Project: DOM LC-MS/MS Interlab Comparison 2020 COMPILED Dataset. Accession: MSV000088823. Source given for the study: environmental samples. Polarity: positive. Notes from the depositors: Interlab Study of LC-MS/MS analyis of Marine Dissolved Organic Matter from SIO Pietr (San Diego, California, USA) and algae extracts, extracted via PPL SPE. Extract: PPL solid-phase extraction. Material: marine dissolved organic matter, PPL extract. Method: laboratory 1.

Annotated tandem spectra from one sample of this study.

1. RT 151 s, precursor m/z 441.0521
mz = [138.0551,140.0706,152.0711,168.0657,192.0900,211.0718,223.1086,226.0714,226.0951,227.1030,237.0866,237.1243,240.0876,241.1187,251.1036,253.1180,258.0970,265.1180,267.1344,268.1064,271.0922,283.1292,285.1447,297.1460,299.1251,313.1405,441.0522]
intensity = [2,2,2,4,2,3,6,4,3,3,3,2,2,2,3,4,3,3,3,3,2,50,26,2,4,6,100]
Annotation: Not annotated.

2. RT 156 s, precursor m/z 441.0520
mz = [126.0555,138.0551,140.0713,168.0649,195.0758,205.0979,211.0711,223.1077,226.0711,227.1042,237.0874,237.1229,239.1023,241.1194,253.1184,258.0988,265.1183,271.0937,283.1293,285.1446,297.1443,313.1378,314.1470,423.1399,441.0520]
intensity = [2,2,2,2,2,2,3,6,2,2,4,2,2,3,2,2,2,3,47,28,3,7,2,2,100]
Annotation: No annotation.

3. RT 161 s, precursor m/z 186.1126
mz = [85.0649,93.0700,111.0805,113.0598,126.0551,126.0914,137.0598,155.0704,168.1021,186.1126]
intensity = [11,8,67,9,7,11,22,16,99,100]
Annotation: Ion formula C9H16NO3+; adduct and structure open. Confidence 1.00.
Peak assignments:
- 85.0649 C5H9O+
- 93.0700 C7H9+
- 111.0805 C7H11O+
- 113.0598 C6H9O2+
- 126.0551 C6H8NO2+
- 126.0914 C7H12NO+
- 137.0598 C8H9O2+
- 155.0704 C8H11O3+
- 168.1021 C9H14NO2+
- 186.1126 precursor

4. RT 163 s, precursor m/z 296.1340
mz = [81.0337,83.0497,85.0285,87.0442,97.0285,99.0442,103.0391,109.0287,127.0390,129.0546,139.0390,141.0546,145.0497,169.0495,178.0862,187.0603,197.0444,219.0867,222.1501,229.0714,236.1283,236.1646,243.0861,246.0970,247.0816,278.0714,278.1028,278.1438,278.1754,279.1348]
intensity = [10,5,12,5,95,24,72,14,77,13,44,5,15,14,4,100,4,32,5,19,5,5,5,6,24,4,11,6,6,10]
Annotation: C11H22NO8+; most likely C11H18O8 as [M+NH4]+. No structure assigned. Confidence 0.97.
Peak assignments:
- 81.0337 C5H5O+
- 83.0497 C5H7O+
- 85.0285 C4H5O2+
- 87.0442 C4H7O2+
- 97.0285 C5H5O2+
- 99.0442 C5H7O2+
- 103.0391 C4H7O3+
- 109.0287 C6H5O2+
- 127.0390 C6H7O3+
- 129.0546 C6H9O3+
- 139.0390 C7H7O3+
- 141.0546 C7H9O3+
- 145.0497 C6H9O4+
- 169.0495 C8H9O4+
- 178.0862 C10H12NO2+
- 187.0603 C8H11O5+
- 197.0444 C9H9O5+
- 219.0867 C9H15O6+
- 229.0714 C10H13O6+
- 243.0861 C11H15O6+
- 246.0970 C10H16NO6+
- 247.0816 C10H15O7+

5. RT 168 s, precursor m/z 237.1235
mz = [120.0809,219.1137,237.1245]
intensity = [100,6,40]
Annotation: C12H17N2O3+; most likely C12H16N2O3 as [M+H]+. No structure assigned. Confidence 0.94.
Peak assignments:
- 120.0809 C8H10N+
- 219.1137 C12H15N2O2+
- 237.1245 precursor
Possible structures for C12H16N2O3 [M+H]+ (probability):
- 14% 2-(ethylcarbamoylamino)-3-phenylpropanoic acid, CCNC(=O)NC(Cc1ccccc1)C(=O)O
- 11% Ala-phe, CC(N)C(=O)NC(Cc1ccccc1)C(=O)O
- 5% beta-Ala-Phe, NCCC(=O)NC(Cc1ccccc1)C(=O)O
- 70% other

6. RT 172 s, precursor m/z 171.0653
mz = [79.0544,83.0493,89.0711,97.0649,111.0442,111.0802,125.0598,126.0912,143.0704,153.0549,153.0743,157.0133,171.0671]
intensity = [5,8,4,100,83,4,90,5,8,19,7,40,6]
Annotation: Ion formula C8H11O4+; adduct and structure open. Confidence 1.00.
Peak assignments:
- 79.0544 C6H7+
- 83.0493 C5H7O+
- 97.0649 C6H9O+
- 111.0442 C6H7O2+
- 125.0598 C7H9O2+
- 143.0704 C7H11O3+
- 153.0549 C8H9O3+
- 171.0671 precursor

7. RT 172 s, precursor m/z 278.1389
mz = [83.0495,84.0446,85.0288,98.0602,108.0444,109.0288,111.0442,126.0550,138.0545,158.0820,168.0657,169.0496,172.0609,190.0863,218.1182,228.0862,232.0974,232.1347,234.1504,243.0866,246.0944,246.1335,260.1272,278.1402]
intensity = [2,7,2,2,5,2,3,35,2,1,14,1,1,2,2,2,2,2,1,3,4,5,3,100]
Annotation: Ion formula C15H20NO4+; adduct and structure open. Confidence 0.99.
Peak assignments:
- 83.0495 C5H7O+
- 84.0446 C4H6NO+
- 85.0288 C4H5O2+
- 98.0602 C5H8NO+
- 108.0444 C6H6NO+
- 109.0288 C6H5O2+
- 111.0442 C6H7O2+
- 126.0550 C6H8NO2+
- 138.0545 C7H8NO2+
- 158.0820 C7H12NO3+
- 168.0657 C8H10NO3+
- 169.0496 C8H9O4+
- 172.0609 C7H10NO4+
- 190.0863 C11H12NO2+
- 218.1182 C13H16NO2+
- 232.0974 C13H14NO3+
- 278.1402 precursor

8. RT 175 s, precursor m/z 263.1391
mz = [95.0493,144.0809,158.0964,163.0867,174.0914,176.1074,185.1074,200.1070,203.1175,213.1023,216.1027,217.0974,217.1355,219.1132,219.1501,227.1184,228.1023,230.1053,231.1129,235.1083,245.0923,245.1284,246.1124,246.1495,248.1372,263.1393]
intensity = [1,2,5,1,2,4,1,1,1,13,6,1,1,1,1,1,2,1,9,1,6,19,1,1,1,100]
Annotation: Ion formula C14H19N2O3+; adduct and structure open. Confidence 1.00.
Peak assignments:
- 95.0493 C6H7O+
- 144.0809 C10H10N+
- 158.0964 C11H12N+
- 163.0867 C9H11N2O+
- 174.0914 C11H12NO+
- 176.1074 C11H14NO+
- 185.1074 C12H13N2+
- 200.1070 C13H14NO+
- 203.1175 C12H15N2O+
- 213.1023 C13H13N2O+
- 216.1027 C13H14NO2+
- 217.0974 C12H13N2O2+
- 219.1132 C12H15N2O2+
- 219.1501 C13H19N2O+
- 227.1184 C14H15N2O+
- 228.1023 C14H14NO2+
- 231.1129 C13H15N2O2+
- 235.1083 C12H15N2O3+
- 245.1284 C14H17N2O2+
- 246.1124 C14H16NO3+
- 263.1393 precursor

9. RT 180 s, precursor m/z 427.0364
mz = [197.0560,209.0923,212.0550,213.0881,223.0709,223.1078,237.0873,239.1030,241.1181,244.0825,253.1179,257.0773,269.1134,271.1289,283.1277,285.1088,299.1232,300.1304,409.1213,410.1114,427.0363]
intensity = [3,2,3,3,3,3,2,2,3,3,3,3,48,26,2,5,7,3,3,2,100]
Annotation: Unassigned.

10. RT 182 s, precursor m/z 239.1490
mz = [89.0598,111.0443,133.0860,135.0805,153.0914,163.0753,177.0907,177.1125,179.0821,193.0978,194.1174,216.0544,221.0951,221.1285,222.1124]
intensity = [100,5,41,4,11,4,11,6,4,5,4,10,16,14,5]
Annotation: C10H23O6+; most likely C10H22O6 as [M+H]+. No structure assigned. Confidence 0.95.
Peak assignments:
- 89.0598 C4H9O2+
- 111.0443 C6H7O2+
- 133.0860 C6H13O3+
- 135.0805 C9H11O+
- 153.0914 C9H13O2+
- 177.1125 C8H17O4+
Possible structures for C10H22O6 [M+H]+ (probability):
- 30% pentaethylene glycol, OCCOCCOCCOCCOCCO
- 70% other

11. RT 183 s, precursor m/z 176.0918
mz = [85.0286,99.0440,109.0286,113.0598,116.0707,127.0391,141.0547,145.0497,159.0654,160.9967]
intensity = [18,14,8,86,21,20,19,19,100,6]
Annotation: Best formula C7H13NO4 as [M+H]+; not identified further.
Peak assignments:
- 85.0286 C4H5O2+
- 99.0440 C5H7O2+
- 109.0286 C6H5O2+
- 113.0598 C6H9O2+
- 116.0707 C5H10NO2+
- 127.0391 C6H7O3+
- 141.0547 C7H9O3+
- 145.0497 C6H9O4+
- 159.0654 C7H11O4+

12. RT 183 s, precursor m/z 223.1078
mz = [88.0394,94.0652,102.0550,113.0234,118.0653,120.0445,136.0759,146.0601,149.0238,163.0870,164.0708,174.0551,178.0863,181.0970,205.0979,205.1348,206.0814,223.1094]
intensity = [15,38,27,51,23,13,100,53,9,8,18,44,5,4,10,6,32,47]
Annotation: C11H15N2O3+; most likely C11H14N2O3 as [M+H]+. No structure assigned. Confidence 0.97.
Peak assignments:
- 88.0394 C3H6NO2+
- 94.0652 C6H8N+
- 102.0550 C4H8NO2+
- 113.0234 C5H5O3+
- 118.0653 C8H8N+
- 120.0445 C7H6NO+
- 136.0759 C8H10NO+
- 146.0601 C9H8NO+
- 149.0238 C8H5O3+
- 163.0870 C9H11N2O+
- 164.0708 C9H10NO2+
- 174.0551 C10H8NO2+
- 178.0863 C10H12NO2+
- 181.0970 C9H13N2O2+
- 205.0979 C11H13N2O2+
- 206.0814 C11H12NO3+
- 223.1094 precursor
Possible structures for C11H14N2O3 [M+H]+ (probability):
- 22% methyl 2-amino-4-(2-aminophenyl)-4-oxobutanoate, COC(=O)C(N)CC(=O)c1ccccc1N (in silico)
- 78% other

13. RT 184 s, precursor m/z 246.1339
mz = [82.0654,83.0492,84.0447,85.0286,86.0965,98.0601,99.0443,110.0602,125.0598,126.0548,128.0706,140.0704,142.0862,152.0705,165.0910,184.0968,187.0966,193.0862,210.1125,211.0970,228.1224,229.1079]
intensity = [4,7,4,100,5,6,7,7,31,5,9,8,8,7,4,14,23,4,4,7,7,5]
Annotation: acylcarnitine; CAR 4:1;O; C11H19NO5; [M+H]+.
Peak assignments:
- 82.0654 C5H8N+
- 83.0492 C5H7O+
- 84.0447 C4H6NO+
- 85.0286 C4H5O2+
- 86.0965 C5H12N+
- 98.0601 C5H8NO+
- 99.0443 C5H7O2+
- 110.0602 C6H8NO+
- 125.0598 C7H9O2+
- 126.0548 C6H8NO2+
- 128.0706 C6H10NO2+
- 140.0704 C7H10NO2+
- 142.0862 C7H12NO2+
- 152.0705 C8H10NO2+
- 165.0910 C10H13O2+
- 184.0968 C9H14NO3+
- 187.0966 C9H15O4+
- 193.0862 C11H13O3+
- 210.1125 C11H16NO3+
- 211.0970 C11H15O4+
- 228.1224 C11H18NO4+
- 229.1079 C11H17O5+

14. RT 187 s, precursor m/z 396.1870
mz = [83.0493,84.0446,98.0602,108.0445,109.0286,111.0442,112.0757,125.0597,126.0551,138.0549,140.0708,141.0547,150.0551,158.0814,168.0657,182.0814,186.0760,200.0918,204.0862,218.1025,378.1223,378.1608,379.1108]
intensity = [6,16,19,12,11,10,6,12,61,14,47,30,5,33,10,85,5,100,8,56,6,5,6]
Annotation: C16H30NO10+; most likely C16H29NO10 as [M+H]+. No structure assigned. Confidence 0.96.
Peak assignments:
- 83.0493 C5H7O+
- 84.0446 C4H6NO+
- 98.0602 C5H8NO+
- 108.0445 C6H6NO+
- 109.0286 C6H5O2+
- 111.0442 C6H7O2+
- 112.0757 C6H10NO+
- 125.0597 C7H9O2+
- 126.0551 C6H8NO2+
- 138.0549 C7H8NO2+
- 140.0708 C7H10NO2+
- 141.0547 C7H9O3+
- 150.0551 C8H8NO2+
- 158.0814 C7H12NO3+
- 168.0657 C8H10NO3+
- 182.0814 C9H12NO3+
- 186.0760 C8H12NO4+
- 200.0918 C9H14NO4+
- 204.0862 C8H14NO5+
- 218.1025 C9H16NO5+

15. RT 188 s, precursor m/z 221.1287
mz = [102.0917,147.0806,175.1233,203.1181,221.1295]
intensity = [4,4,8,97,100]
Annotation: C12H17N2O2+; most likely C12H16N2O2 as [M+H]+. No structure assigned. Confidence 0.77.
Peak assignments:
- 102.0917 C5H12NO+
- 147.0806 C10H11O+
- 175.1233 C11H15N2+
- 203.1181 C12H15N2O+
- 221.1295 precursor

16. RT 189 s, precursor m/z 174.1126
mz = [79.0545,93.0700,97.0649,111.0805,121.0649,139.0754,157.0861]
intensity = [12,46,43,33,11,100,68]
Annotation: C8H16NO3+; most likely C8H12O3 as [M+NH4]+. No structure assigned. Confidence 0.93.
Peak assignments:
- 79.0545 C6H7+
- 93.0700 C7H9+
- 97.0649 C6H9O+
- 111.0805 C7H11O+
- 121.0649 C8H9O+
- 139.0754 C8H11O2+
- 157.0861 C8H13O3+

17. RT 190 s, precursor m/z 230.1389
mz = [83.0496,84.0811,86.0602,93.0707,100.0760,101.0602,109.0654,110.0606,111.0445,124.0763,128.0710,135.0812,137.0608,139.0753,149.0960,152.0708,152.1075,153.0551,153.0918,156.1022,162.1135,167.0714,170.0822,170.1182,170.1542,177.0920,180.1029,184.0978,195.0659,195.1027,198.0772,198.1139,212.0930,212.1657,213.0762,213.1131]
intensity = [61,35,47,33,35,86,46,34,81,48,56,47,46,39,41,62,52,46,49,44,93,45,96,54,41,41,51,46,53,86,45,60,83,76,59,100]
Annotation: Ion formula C11H20NO4+; adduct and structure open. Confidence 0.96.
Peak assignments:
- 83.0496 C5H7O+
- 93.0707 C7H9+
- 101.0602 C5H9O2+
- 109.0654 C7H9O+
- 111.0445 C6H7O2+
- 135.0812 C9H11O+
- 137.0608 C8H9O2+
- 139.0753 C8H11O2+
- 149.0960 C10H13O+
- 152.0708 C8H10NO2+
- 152.1075 C9H14NO+
- 153.0551 C8H9O3+
- 153.0918 C9H13O2+
- 156.1022 C8H14NO2+
- 162.1135 C7H16NO3+
- 167.0714 C9H11O3+
- 170.0822 C8H12NO3+
- 170.1182 C9H16NO2+
- 177.0920 C11H13O2+
- 180.1029 C10H14NO2+
- 184.0978 C9H14NO3+
- 195.1027 C11H15O3+
- 213.1131 C11H17O4+

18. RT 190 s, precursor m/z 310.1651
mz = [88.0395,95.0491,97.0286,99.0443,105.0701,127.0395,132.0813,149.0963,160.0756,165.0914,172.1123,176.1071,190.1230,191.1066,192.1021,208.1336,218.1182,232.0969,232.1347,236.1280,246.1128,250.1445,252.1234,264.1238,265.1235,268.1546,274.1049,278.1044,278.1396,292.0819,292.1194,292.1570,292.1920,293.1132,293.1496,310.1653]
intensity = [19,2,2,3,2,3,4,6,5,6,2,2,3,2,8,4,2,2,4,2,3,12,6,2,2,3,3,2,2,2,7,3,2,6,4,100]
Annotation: Ion formula C16H24NO5+; adduct and structure open. Confidence 1.00.
Peak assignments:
- 88.0395 C3H6NO2+
- 95.0491 C6H7O+
- 97.0286 C5H5O2+
- 99.0443 C5H7O2+
- 105.0701 C8H9+
- 127.0395 C6H7O3+
- 132.0813 C9H10N+
- 149.0963 C10H13O+
- 160.0756 C10H10NO+
- 165.0914 C10H13O2+
- 172.1123 C12H14N+
- 176.1071 C11H14NO+
- 190.1230 C12H16NO+
- 191.1066 C12H15O2+
- 192.1021 C11H14NO2+
- 208.1336 C12H18NO2+
- 218.1182 C13H16NO2+
- 232.0969 C13H14NO3+
- 236.1280 C13H18NO3+
- 246.1128 C14H16NO3+
- 250.1445 C14H20NO3+
- 252.1234 C13H18NO4+
- 264.1238 C14H18NO4+
- 268.1546 C14H22NO4+
- 278.1396 C15H20NO4+
- 310.1653 precursor
